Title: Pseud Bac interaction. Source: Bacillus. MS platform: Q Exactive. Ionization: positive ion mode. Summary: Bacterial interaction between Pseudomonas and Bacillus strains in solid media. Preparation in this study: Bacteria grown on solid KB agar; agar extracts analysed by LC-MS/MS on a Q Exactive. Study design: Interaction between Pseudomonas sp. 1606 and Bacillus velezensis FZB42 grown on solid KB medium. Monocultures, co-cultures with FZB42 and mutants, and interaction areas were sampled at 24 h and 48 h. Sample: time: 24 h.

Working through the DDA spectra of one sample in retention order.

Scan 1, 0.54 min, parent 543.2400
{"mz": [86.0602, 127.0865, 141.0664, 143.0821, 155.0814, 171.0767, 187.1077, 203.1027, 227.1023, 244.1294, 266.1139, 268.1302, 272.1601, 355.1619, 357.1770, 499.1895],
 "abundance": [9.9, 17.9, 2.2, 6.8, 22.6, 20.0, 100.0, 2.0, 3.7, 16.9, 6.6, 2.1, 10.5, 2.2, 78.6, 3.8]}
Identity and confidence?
Ion C22H35N6O10+, likely [M+H]+ of C22H34N6O10; structure open. (p = 0.92).
Assigned peaks: 272.1601 = C12H22N3O4+; 266.1139 = C12H16N3O4+; 244.1294 = C10H18N3O4+; 187.1077 = C8H15N2O3+; 171.0767 = C7H11N2O3+; 155.0814 = C7H11N2O2+; 143.0821 = C6H11N2O2+; 127.0865 = C6H11N2O+; 86.0602 = C4H8NO+

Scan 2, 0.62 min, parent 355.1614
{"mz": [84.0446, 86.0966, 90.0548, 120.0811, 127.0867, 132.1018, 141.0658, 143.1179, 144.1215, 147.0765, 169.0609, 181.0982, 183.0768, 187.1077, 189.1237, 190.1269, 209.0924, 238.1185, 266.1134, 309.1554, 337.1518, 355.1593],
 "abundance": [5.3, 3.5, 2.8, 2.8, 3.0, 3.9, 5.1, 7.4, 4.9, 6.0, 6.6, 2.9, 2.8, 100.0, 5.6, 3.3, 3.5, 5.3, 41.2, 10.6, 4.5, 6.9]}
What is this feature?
Ion C15H23N4O6+, likely [M+H]+ of C15H22N4O6; structure open. Likely class: Polypeptides. (p = 0.93).
Assigned peaks: 355.1593 = precursor; 337.1518 = C15H21N4O5+ (loss of H2O); 309.1554 = C14H21N4O4+ (loss of CH2O2); 266.1134 = C12H16N3O4+ (loss of C3H7NO2); 238.1185 = C11H16N3O3+ (loss of C4H7NO3); 189.1237 = C8H17N2O3+ (loss of C7H6N2O3); 187.1077 = C8H15N2O3+ (loss of C7H8N2O3); 169.0609 = C7H9N2O3+ (loss of C8H14N2O3); 147.0765 = C5H11N2O3+; 143.1179 = C7H15N2O+; 141.0658 = C6H9N2O2+; 84.0446 = C4H6NO+
Structure candidates, most likely first: CC(NC(=O)C1CCCN1C(=O)CNC(=O)C1CCC(=O)N1)C(=O)O as [M+H]+ (in silico) 17%; CC(NC(=O)C1CCCN1C(=O)CNC(=O)C(N)CCC(=O)O)C(=O)O as [M+H-H2O]+ (in silico) 3%; something else 80%

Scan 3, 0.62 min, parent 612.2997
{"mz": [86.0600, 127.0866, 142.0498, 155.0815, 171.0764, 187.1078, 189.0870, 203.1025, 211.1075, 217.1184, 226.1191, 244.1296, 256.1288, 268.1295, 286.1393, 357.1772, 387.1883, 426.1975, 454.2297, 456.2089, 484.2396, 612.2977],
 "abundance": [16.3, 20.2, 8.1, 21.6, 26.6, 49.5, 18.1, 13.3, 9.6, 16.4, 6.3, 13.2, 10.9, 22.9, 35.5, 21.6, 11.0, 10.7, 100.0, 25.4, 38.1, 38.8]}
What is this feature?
Ion C26H42N7O10+, likely [M+H]+ of C26H41N7O10; structure open. Likely class: Carboxylic acids and derivatives. (p = 0.96).
Assigned peaks: 612.2977 = precursor; 484.2396 = C21H34N5O8+ (loss of C5H8N2O2); 456.2089 = C19H30N5O8+ (loss of C7H12N2O2); 454.2297 = C20H32N5O7+ (loss of C6H10N2O3); 426.1975 = C18H28N5O7+ (loss of C8H14N2O3); 387.1883 = C16H27N4O7+; 286.1393 = C12H20N3O5+; 256.1288 = C11H18N3O4+; 244.1296 = C10H18N3O4+; 226.1191 = C10H16N3O3+; 217.1184 = C9H17N2O4+; 211.1075 = C10H15N2O3+; 203.1025 = C8H15N2O4+; 189.0870 = C7H13N2O4+; 187.1078 = C8H15N2O3+; 171.0764 = C7H11N2O3+; 155.0815 = C7H11N2O2+; 142.0498 = C6H8NO3+; 127.0866 = C6H11N2O+; 86.0600 = C4H8NO+
